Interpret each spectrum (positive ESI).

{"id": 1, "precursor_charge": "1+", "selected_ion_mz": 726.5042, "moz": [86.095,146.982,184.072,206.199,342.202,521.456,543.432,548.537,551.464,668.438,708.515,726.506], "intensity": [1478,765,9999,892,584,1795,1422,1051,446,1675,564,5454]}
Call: The ion is C38H74NNaO8P+. Class: Glycerophospholipids. This ion alone may not settle the call. (p = 0.96). RT 11.0 min.
Annotated peaks: 86.095: C5H12N+; 146.982: C2H5NaO4P+; 521.456: C33H61O4+; 726.506: C38H74NNaO8P+ precursor

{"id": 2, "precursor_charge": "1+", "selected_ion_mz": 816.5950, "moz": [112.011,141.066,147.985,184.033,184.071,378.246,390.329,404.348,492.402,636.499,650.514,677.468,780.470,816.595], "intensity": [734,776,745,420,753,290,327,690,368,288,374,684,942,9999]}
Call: ether phosphatidylcholine; PC O-40:8; C48H82NO7P; [M+H]+. RT 11.1 min.
Annotated peaks: 141.066: C4H14O3P+; 492.402: C30H54NO4+; 636.499: C41H66NO4+; 650.514: C42H68NO4+; 816.595: C48H83NO7P+ precursor

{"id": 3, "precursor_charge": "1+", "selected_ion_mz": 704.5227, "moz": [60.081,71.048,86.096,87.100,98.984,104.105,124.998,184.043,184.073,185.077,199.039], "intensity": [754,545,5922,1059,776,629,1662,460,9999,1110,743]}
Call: phosphatidylcholine; PC 30:1; C38H74NO8P; [M+H]+. RT 11.3 min.
Annotated peaks: 60.081: C3H10N+; 71.048: C4H7O+; 86.096: C5H12N+; 98.984: H4O4P+; 199.039: C12H7O3+

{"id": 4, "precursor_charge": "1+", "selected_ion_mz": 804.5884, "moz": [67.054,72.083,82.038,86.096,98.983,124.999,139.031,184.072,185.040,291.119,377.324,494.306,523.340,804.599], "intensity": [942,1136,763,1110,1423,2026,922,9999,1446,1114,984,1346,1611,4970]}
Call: Formula only (level 4): ion C47H83NO7P+; adduct uncertain. RT 11.2 min.
Annotated peaks: 67.054: C5H7+; 86.096: C5H12N+; 124.999: C2H6O4P+; 523.340: C29H50NO5P+•

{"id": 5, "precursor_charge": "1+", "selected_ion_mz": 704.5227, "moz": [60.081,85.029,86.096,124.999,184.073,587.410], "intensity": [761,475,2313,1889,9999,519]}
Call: PC 30:1, C38H74NO8P, [M+H]+; phosphatidylcholine by its class-specific fragments. RT 11.3 min.
Annotated peaks: 60.081: C3H10N+; 85.029: C4H5O2+; 86.096: C5H12N+; 124.999: C2H6O4P+

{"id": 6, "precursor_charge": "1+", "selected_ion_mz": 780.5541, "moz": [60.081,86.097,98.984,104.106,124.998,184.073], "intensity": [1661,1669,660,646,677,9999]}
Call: Lipid: PC 36:5 (C44H78NO8P, [M+H]+). RT 11.4 min.
Annotated peaks: 60.081: C3H10N+; 86.097: C5H12N+; 98.984: H4O4P+; 104.106: C5H14NO+

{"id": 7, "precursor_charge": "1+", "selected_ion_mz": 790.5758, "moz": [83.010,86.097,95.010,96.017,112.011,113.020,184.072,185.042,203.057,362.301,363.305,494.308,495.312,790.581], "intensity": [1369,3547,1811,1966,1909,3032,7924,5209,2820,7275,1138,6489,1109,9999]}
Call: ether phosphatidylcholine; PC O-38:7; C46H80NO7P; [M+H]+. Sum composition; the individual chains are not resolved. RT 10.6 min.
Annotated peaks: 86.097: C5H12N+; 203.057: C11H9NO3+•; 790.581: C46H81NO7P+ precursor

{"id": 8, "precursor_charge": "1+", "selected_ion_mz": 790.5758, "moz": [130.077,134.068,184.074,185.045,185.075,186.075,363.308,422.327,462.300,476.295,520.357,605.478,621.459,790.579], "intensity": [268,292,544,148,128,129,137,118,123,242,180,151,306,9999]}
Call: Level 3: PC O-38:7 | C46H80NO7P | [M+H]+. RT 10.6 min.
Annotated peaks: 422.327: C25H44NO4+; 621.459: C37H66O5P+; 790.579: C46H81NO7P+ precursor

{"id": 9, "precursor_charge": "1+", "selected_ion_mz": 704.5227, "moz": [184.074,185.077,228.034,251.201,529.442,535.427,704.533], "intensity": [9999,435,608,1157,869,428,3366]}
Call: Lipid: PC 30:1 (C38H74NO8P, [M+H]+). RT 11.3 min.
Annotated peaks: 251.201: C16H27O2+

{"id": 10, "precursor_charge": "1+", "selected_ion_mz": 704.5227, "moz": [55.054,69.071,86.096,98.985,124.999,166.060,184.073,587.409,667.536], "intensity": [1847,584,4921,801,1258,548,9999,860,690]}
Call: Fragments are those of a phosphatidylcholine. Mass fits PC 30:1, C38H74NO8P, as [M+H]+. RT 11.4 min.
Annotated peaks: 55.054: C4H7+; 86.096: C5H12N+; 124.999: C2H6O4P+

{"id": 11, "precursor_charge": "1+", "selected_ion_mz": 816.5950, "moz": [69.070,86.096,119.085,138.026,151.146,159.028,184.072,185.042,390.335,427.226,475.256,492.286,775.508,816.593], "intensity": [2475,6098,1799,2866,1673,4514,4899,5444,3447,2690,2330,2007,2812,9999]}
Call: Level 3: PC O-40:8 | C48H82NO7P | [M+H]+. RT 10.9 min.
Annotated peaks: 69.070: C5H9+; 86.096: C5H12N+; 119.085: C9H11+; 390.335: C25H44NO2+; 427.226: C29H31O3+; 492.286: C27H43NO5P+; 816.593: C48H83NO7P+ precursor

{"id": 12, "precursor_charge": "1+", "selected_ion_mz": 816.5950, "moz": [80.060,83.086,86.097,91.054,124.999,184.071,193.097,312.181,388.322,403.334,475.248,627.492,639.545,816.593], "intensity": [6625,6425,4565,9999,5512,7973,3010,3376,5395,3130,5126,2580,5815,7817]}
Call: [M+H]+ of PC O-40:8, C48H82NO7P (rule-based lipid annotation). RT 10.7 min.
Annotated peaks: 83.086: C6H11+; 86.097: C5H12N+; 91.054: C7H7+; 124.999: C2H6O4P+; 193.097: C8H18O3P+; 475.248: C26H38NO5P+•; 816.593: C48H83NO7P+ precursor

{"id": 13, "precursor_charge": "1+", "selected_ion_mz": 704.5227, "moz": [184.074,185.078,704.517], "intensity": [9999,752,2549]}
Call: [M+H]+ of PC 30:1, C38H74NO8P (rule-based lipid annotation). RT 11.3 min.

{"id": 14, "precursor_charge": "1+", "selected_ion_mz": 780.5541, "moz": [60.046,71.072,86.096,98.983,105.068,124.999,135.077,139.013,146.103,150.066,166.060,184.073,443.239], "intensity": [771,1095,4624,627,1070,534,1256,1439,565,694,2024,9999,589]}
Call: Level 3: PC 36:5 | C44H78NO8P | [M+H]+. RT 11.0 min.
Annotated peaks: 86.096: C5H12N+; 98.983: H4O4P+; 124.999: C2H6O4P+

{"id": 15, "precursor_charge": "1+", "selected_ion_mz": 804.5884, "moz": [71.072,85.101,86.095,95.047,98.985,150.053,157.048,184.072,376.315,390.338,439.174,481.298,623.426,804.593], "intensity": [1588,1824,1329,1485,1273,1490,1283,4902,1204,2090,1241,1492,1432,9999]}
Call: Formula only (level 4): ion C47H83NO7P+; adduct uncertain. RT 11.1 min.
Annotated peaks: 85.101: C6H13+; 157.048: C7H9O4+; 623.426: C35H62NO6P+•; 804.593: C47H83NO7P+ precursor

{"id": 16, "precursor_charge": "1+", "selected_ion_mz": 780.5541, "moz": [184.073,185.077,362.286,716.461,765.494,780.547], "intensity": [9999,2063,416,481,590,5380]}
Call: PC 36:5, C44H78NO8P, [M+H]+; phosphatidylcholine by its class-specific fragments. RT 11.3 min.

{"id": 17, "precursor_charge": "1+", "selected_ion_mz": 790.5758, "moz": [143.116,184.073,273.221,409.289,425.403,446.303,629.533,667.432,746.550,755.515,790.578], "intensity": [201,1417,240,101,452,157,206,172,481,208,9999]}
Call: Level 3: PC O-38:7 | C46H80NO7P | [M+H]+. RT 10.7 min.
Annotated peaks: 273.221: C19H29O+; 409.289: C31H37+; 446.303: C23H45NO5P+; 746.550: C44H77NO6P+ (C2H4O lost); 790.578: C46H81NO7P+ precursor

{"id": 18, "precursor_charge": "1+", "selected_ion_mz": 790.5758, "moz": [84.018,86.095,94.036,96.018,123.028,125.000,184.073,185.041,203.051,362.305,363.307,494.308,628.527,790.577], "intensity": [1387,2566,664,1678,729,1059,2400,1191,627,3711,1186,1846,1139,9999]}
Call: [M+H]+ of PC O-38:7, C46H80NO7P (rule-based lipid annotation). RT 10.6 min.
Annotated peaks: 86.095: C5H12N+; 125.000: C2H6O4P+; 362.305: C23H40NO2+; 628.527: C40H70NO4+; 790.577: C46H81NO7P+ precursor

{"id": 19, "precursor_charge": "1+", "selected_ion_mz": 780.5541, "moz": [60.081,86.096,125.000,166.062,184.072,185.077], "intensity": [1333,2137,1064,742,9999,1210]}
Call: phosphatidylcholine; PC 36:5; C44H78NO8P; [M+H]+. RT 11.3 min.
Annotated peaks: 60.081: C3H10N+; 86.096: C5H12N+; 125.000: C2H6O4P+; 166.062: C5H13NO3P+

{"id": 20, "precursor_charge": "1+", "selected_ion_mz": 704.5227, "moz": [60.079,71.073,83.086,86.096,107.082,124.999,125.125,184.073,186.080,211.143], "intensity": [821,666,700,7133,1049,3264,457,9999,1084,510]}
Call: Fragments are those of a phosphatidylcholine. Mass fits PC 30:1, C38H74NO8P, as [M+H]+. RT 11.4 min.
Annotated peaks: 83.086: C6H11+; 86.096: C5H12N+; 124.999: C2H6O4P+

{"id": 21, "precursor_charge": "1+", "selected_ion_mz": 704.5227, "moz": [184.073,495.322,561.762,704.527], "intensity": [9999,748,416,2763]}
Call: PC 30:1, C38H74NO8P, [M+H]+; phosphatidylcholine by its class-specific fragments. RT 11.3 min.

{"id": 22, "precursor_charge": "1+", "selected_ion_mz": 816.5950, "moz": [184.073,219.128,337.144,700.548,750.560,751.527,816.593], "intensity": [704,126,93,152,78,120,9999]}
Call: Lipid: PC O-40:8 (C48H82NO7P, [M+H]+). RT 11.0 min.
Annotated peaks: 751.527: C46H74NO5P+•; 816.593: C48H83NO7P+ precursor

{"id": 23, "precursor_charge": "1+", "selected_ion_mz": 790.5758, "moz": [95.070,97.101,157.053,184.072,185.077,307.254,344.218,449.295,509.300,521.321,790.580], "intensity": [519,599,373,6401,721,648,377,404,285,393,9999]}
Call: Level 3: PC O-38:7 | C46H80NO7P | [M+H]+. RT 10.7 min.
Annotated peaks: 97.101: C7H13+; 344.218: C14H35NO6P+; 509.300: C28H46O6P+; 790.580: C46H81NO7P+ precursor

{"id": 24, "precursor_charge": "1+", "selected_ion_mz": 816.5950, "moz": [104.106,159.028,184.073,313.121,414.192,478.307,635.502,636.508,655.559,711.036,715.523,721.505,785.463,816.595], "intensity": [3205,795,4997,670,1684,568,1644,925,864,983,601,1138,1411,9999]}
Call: ether phosphatidylcholine; PC O-40:8; C48H82NO7P; [M+H]+. Only the total of carbons and double bonds is known. RT 11.1 min.
Annotated peaks: 104.106: C5H14NO+; 313.121: C22H17O2+; 478.307: C27H45NO4P+; 721.505: C41H72NO7P+•; 816.595: C48H83NO7P+ precursor

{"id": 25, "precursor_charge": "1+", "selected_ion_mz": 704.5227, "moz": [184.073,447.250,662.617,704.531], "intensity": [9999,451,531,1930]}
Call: phosphatidylcholine; PC 30:1; C38H74NO8P; [M+H]+. RT 11.4 min.
Annotated peaks: 447.250: C22H40O7P+

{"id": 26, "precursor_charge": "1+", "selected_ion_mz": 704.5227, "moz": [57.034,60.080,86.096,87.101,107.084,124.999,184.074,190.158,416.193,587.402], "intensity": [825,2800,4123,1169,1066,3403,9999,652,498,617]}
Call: Fragments are those of a phosphatidylcholine. Mass fits PC 30:1, C38H74NO8P, as [M+H]+. RT 11.5 min.
Annotated peaks: 57.034: C3H5O+; 60.080: C3H10N+; 86.096: C5H12N+; 124.999: C2H6O4P+; 190.158: C13H20N+

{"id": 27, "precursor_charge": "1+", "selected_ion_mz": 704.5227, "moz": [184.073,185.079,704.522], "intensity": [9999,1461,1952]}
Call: Likely formula C38H74NO8P ([M+H]+, ion C38H75NO8P+). Class: Glycerophospholipids. (p = 0.94). RT 11.4 min.
Annotated peaks: 185.079: C9H13O4+; 704.522: C38H75NO8P+ precursor

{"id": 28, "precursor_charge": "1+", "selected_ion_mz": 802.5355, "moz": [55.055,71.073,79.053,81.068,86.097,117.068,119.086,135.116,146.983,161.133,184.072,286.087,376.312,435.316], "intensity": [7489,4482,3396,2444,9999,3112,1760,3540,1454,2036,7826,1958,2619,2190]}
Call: Lipid PC 36:5 (C44H78NO8P, [M+Na]+); chains and positions are not fixed. This ion alone may not settle the call. (p = 0.93). RT 11.4 min.
Annotated peaks: 55.055: C4H7+; 79.053: C6H7+; 86.097: C5H12N+; 119.086: C9H11+; 135.116: C10H15+; 146.983: C4H4O4P+; 286.087: C19H12NO2+

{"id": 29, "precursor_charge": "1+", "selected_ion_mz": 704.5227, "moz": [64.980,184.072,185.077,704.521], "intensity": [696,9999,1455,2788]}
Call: phosphatidylcholine; PC 30:1; C38H74NO8P; [M+H]+. RT 11.5 min.

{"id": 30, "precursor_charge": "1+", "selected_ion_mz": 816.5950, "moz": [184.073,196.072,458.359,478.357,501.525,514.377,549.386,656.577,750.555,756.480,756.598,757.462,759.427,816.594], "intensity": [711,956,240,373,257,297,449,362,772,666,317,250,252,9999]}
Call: ether phosphatidylcholine; PC O-40:8; C48H82NO7P; [M+H]+. RT 10.7 min.
Annotated peaks: 196.072: C6H15NO4P+; 750.555: C47H77NO4P+ (CH6O3 lost); 816.594: C48H83NO7P+ precursor

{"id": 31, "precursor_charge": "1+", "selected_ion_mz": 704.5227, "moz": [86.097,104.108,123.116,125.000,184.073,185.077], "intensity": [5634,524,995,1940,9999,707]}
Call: [M+H]+ of PC 30:1, C38H74NO8P (rule-based lipid annotation). RT 11.0 min.
Annotated peaks: 86.097: C5H12N+; 123.116: C9H15+; 125.000: C2H6O4P+

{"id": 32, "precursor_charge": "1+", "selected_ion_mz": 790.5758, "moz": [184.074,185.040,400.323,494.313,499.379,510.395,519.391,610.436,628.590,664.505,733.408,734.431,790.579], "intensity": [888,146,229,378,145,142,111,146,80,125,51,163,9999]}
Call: Level 3: PC O-38:7 | C46H80NO7P | [M+H]+. RT 10.7 min.
Annotated peaks: 494.313: C28H47O5P+•; 499.379: C32H51O4+; 610.436: C35H63O6P+•; 664.505: C39H71NO5P+; 790.579: C46H81NO7P+ precursor

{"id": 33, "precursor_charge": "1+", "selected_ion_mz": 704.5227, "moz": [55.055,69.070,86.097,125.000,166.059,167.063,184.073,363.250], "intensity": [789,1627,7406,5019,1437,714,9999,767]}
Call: [M+H]+ of PC 30:1, C38H74NO8P (rule-based lipid annotation). RT 11.3 min.
Annotated peaks: 55.055: C4H7+; 69.070: C5H9+; 86.097: C5H12N+; 125.000: C2H6O4P+; 363.250: C22H35O4+

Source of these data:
Organism or sample type: Tunicata
Mass spectrometer: 6545 Q-TOF LC/MS
Preparation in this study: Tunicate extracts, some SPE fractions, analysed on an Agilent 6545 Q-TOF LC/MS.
Method: Agilent 6545 Q-TOF LC/MS
Material: tunicate
Study: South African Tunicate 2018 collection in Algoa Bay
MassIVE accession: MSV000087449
